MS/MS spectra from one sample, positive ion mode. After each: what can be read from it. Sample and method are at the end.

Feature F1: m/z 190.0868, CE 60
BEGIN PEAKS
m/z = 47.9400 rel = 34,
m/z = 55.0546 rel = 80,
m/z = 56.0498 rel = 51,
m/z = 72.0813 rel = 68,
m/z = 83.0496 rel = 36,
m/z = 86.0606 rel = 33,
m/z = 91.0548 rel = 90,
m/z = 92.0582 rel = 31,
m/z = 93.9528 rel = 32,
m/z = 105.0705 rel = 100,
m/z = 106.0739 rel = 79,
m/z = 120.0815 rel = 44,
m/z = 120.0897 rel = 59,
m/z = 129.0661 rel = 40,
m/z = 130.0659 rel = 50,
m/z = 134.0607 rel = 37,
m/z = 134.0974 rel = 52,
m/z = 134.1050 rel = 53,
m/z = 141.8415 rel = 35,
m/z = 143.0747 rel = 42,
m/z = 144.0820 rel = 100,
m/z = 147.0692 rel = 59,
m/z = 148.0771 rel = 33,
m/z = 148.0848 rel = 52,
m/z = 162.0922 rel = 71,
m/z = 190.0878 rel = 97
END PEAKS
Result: Composition C11H12NO2+; not identified further. (p = 0.99).

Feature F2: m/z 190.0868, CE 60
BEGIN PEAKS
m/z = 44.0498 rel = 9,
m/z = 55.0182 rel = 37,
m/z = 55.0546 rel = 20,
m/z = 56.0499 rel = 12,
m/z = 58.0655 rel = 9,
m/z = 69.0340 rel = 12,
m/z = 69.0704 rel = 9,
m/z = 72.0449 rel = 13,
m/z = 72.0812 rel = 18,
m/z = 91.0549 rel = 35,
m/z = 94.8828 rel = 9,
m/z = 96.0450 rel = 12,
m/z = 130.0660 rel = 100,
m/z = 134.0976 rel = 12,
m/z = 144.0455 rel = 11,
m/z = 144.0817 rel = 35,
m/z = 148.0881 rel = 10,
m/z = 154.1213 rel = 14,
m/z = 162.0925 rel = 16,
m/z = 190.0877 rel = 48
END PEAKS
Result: Likely formula C11H11NO2 ([M+H]+, ion C11H12NO2+). (p = 0.92).

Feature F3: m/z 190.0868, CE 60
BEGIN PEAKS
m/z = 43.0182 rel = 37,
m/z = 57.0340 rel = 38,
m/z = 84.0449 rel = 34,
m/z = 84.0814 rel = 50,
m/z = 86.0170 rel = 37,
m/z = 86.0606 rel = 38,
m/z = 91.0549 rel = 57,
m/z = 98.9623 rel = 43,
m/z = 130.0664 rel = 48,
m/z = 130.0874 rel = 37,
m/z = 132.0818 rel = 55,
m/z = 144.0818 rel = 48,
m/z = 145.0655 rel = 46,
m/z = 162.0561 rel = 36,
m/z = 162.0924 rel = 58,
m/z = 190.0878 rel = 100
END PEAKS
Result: Composition C11H12NO2+; not identified further. Class: Carboxylic acids and derivatives. (p = 1.00).

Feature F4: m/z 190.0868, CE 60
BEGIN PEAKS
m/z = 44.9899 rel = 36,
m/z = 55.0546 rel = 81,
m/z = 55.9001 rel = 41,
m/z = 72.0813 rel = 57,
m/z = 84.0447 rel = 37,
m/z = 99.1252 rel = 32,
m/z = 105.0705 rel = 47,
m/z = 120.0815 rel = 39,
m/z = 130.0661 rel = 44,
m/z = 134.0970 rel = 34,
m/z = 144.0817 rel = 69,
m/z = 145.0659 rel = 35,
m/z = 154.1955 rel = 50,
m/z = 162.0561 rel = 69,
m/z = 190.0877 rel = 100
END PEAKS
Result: Composition C11H12NO2+; not identified further. (p = 0.96).

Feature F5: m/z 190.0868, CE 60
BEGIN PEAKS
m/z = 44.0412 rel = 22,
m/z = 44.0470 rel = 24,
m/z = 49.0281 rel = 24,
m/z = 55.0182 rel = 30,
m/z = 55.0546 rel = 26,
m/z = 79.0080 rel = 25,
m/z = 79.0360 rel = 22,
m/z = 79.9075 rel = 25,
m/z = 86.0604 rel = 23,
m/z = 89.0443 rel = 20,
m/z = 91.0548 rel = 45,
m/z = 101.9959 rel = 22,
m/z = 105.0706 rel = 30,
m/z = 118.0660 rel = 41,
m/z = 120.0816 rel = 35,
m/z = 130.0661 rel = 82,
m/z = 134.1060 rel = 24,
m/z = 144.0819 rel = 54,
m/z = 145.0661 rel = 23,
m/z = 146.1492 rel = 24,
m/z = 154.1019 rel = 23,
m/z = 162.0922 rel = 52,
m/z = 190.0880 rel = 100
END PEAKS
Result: Likely formula C11H11NO2 ([M+H]+, ion C11H12NO2+). (p = 0.90).

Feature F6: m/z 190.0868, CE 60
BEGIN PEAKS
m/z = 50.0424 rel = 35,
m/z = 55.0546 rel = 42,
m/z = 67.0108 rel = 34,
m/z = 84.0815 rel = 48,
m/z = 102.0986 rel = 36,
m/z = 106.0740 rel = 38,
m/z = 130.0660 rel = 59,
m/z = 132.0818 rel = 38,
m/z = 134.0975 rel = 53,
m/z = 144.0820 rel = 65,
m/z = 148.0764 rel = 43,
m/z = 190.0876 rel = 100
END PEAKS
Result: Likely formula C11H11NO2 ([M+H]+, ion C11H12NO2+). (p = 0.86).
Structure candidates for C11H11NO2 [M+H]+, most likely first: 8b-methyl-3a,4-dihydro-1H-furo[2,3-b]indol-2-one, CC12CC(=O)OC1Nc1ccccc12, p=11%; something else, p=89%

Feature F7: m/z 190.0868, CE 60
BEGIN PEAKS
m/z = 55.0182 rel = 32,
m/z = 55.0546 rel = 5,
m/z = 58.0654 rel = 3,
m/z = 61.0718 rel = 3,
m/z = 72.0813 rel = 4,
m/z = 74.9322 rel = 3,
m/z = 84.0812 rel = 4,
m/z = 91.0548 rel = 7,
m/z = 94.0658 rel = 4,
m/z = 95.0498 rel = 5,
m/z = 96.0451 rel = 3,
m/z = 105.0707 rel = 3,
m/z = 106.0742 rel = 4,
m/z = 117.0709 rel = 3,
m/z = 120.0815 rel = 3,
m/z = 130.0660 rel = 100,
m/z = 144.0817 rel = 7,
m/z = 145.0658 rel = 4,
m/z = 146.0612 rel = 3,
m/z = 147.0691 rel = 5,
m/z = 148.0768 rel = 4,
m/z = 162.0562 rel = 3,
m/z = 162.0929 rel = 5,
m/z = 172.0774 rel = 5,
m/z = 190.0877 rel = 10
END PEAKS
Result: Composition C11H12NO2+; not identified further. Class: Indoles and derivatives. (p = 1.00).

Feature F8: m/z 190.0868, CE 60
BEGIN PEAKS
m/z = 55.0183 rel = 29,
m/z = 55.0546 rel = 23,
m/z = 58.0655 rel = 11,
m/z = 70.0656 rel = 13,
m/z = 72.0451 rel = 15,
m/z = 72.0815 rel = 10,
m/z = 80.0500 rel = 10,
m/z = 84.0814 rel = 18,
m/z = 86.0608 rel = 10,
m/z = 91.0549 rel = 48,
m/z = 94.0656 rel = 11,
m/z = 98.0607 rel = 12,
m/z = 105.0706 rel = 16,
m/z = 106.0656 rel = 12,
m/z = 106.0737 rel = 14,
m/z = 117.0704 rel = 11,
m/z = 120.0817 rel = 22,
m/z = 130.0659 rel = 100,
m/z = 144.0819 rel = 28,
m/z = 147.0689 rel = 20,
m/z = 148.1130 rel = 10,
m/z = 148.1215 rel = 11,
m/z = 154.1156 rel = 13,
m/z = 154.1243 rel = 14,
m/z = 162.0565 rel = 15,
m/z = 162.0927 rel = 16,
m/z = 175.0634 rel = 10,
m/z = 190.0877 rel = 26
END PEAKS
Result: Likely formula C11H11NO2 ([M+H]+, ion C11H12NO2+). (p = 0.93).

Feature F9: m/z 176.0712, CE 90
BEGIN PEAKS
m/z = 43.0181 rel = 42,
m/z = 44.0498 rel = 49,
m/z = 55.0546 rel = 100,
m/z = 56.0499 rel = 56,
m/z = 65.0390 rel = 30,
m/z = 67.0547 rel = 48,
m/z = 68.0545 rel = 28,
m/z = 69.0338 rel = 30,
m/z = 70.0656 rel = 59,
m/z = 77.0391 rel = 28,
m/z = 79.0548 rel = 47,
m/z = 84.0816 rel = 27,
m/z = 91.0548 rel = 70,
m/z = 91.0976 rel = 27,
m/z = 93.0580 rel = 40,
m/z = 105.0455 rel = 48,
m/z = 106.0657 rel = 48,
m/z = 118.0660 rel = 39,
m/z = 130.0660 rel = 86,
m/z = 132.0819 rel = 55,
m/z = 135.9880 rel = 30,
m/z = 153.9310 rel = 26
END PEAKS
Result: Composition C10H10NO2+; not identified further. (p = 0.99).

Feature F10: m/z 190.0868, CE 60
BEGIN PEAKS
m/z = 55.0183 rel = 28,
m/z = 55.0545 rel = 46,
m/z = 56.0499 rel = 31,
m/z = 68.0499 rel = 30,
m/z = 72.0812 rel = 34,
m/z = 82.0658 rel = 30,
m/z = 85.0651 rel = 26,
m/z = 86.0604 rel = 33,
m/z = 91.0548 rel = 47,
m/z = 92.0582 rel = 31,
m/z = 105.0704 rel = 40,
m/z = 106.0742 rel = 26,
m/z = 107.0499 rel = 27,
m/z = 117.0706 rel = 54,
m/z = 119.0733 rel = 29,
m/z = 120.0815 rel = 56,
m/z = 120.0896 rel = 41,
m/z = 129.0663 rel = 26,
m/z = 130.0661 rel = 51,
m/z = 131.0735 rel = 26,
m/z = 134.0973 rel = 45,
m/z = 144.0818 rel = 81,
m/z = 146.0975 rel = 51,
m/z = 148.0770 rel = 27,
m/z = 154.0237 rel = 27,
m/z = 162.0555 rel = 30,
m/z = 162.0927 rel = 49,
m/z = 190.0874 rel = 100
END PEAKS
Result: Composition C11H12NO2+; not identified further. (p = 1.00).

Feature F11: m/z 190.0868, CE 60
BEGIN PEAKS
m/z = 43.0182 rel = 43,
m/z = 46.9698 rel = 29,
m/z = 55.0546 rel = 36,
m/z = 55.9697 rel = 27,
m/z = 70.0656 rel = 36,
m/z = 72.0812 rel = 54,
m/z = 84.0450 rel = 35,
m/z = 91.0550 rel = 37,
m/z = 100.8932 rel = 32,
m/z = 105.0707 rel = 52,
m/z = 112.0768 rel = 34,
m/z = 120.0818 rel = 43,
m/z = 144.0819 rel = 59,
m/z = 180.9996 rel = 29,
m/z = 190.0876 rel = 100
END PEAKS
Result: Composition C11H12NO2+; not identified further. Class: Carboxylic acids and derivatives. (p = 1.00).
Structure candidates for C11H13NO3 [M+H-H2O]+, most likely first: N-acetylphenylalanine, CC(=O)NC(Cc1ccccc1)C(=O)O, p=30%; Phenylpropionylglycine, O=C(O)CNC(=O)CCc1ccccc1, p=7%; something else, p=63%

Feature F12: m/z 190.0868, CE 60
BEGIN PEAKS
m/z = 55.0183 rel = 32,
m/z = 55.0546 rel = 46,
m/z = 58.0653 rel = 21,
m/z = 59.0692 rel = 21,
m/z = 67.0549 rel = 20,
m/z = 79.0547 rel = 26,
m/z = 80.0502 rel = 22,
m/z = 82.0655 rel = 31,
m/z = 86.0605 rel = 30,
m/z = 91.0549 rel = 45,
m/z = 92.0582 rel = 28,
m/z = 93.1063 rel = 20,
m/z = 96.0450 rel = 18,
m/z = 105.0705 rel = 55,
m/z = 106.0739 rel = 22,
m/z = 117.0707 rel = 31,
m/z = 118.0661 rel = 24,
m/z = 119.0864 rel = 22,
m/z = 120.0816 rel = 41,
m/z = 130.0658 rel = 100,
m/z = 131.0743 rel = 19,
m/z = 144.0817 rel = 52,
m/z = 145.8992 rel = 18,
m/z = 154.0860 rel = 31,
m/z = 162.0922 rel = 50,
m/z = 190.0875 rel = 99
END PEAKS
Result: Composition C11H12NO2+; not identified further. (p = 1.00).

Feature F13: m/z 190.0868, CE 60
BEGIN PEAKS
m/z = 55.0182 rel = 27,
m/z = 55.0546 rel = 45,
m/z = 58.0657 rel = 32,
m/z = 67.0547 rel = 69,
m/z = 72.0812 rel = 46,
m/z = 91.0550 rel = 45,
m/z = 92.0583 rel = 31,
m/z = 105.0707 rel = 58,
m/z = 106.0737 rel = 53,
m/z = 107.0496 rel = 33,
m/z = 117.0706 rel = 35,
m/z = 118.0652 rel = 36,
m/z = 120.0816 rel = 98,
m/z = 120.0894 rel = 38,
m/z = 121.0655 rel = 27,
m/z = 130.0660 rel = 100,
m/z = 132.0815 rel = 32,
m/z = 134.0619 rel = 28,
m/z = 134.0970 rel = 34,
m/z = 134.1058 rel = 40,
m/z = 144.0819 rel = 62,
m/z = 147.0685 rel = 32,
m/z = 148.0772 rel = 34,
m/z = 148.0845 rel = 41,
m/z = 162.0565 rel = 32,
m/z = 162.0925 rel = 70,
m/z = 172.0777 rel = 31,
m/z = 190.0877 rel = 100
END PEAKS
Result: Composition C11H12NO2+; not identified further. (p = 0.96).

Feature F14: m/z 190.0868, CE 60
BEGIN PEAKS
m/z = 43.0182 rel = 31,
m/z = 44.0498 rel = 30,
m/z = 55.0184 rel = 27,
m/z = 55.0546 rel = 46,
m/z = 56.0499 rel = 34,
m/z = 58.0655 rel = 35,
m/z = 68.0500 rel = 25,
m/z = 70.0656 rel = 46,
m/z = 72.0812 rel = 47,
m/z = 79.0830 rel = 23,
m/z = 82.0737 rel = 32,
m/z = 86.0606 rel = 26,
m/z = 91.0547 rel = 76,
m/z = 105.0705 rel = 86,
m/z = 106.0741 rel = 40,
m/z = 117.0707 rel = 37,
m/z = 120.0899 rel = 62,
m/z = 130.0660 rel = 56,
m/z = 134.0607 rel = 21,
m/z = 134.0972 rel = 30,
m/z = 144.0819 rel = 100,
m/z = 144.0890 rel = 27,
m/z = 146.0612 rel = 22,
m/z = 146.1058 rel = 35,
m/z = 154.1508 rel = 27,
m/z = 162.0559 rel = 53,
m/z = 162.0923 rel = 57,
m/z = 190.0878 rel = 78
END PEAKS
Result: Composition C11H12NO2+; not identified further. (p = 0.98).

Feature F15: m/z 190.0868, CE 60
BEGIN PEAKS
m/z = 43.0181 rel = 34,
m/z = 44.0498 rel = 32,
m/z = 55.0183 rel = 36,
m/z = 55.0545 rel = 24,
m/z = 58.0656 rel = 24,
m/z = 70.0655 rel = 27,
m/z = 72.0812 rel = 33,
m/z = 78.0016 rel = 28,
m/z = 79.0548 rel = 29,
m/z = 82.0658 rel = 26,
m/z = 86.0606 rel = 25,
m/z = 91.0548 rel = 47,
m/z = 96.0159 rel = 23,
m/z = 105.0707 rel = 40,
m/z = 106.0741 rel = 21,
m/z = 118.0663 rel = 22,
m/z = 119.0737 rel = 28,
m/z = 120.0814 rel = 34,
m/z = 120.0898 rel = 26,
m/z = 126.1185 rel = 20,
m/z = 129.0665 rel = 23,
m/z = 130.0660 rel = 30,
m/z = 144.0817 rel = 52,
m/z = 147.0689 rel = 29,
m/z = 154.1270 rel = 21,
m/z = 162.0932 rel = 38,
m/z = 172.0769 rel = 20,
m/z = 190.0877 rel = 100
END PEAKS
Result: Composition C11H12NO2+; not identified further. (p = 0.93).

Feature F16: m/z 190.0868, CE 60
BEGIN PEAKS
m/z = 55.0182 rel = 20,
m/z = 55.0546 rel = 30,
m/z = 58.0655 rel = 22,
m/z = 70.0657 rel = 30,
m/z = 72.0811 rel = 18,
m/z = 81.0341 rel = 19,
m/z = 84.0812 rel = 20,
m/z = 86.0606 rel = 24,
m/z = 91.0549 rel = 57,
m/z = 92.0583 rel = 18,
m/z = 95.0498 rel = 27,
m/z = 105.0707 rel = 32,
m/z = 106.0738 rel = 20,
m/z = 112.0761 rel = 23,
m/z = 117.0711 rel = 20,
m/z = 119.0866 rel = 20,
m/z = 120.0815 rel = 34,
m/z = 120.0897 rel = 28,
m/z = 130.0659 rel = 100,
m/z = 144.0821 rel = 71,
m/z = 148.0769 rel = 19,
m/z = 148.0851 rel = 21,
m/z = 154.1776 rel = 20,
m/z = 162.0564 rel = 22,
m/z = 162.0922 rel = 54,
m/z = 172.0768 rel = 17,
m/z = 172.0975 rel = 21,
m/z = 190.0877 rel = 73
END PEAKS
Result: Composition C11H12NO2+; not identified further. (p = 1.00).

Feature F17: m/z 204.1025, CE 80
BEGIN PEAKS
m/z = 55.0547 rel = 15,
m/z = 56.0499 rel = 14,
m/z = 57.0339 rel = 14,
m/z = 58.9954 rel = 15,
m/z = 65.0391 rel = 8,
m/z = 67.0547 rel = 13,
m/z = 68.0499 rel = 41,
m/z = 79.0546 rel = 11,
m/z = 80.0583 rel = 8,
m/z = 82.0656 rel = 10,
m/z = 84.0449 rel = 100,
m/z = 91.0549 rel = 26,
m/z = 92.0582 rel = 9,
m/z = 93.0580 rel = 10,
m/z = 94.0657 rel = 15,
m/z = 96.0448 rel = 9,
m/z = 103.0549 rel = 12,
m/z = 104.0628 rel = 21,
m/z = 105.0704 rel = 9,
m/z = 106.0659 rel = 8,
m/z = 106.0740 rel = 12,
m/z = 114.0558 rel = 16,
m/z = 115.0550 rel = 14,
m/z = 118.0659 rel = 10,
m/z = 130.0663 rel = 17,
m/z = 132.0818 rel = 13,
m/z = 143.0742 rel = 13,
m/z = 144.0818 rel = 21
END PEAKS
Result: Composition C12H14NO2+; not identified further. (p = 0.99).

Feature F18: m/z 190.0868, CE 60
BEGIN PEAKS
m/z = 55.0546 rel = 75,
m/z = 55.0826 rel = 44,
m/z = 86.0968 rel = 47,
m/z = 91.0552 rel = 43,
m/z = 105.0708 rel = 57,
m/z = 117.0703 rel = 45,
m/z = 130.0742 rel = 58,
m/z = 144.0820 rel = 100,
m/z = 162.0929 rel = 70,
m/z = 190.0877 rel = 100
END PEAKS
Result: Composition C11H12NO2+; not identified further. (p = 0.99).

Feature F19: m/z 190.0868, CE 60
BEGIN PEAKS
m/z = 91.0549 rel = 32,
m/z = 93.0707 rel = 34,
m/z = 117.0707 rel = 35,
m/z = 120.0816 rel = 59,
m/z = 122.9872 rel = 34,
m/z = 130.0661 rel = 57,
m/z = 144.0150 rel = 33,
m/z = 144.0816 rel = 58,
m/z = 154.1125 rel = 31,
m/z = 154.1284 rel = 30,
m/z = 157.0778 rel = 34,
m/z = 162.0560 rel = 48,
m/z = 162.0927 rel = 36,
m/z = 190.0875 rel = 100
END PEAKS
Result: Likely formula C11H11NO2 ([M+H]+, ion C11H12NO2+). (p = 0.91).

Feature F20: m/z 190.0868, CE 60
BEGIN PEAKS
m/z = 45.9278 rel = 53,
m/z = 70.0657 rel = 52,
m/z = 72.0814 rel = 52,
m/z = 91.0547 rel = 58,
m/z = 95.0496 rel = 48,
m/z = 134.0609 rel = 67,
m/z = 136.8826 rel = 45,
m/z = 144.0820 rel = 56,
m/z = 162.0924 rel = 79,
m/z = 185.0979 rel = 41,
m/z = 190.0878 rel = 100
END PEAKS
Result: Composition C11H12NO2+; not identified further. (p = 0.99).
Structure candidates for C11H11NO2 [M+H]+, most likely first: 1-(4-Methylphenyl)pyrrolidine-2,5-dione, Cc1ccc(N2C(=O)CCC2=O)cc1, p=30%; something else, p=70%

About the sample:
Instrument: Thermo Orbitrap Exploris 480
Run details: extract: 50% methanol, C18 solid phase extraction; clinical group: ME/CFS patient; material: feces; condition: MECFS; sample source: Fecal sample; chromatography: Reversed phase; CORTECS UPLC T3 (50 x 2.1mm, 1.6um)
Project: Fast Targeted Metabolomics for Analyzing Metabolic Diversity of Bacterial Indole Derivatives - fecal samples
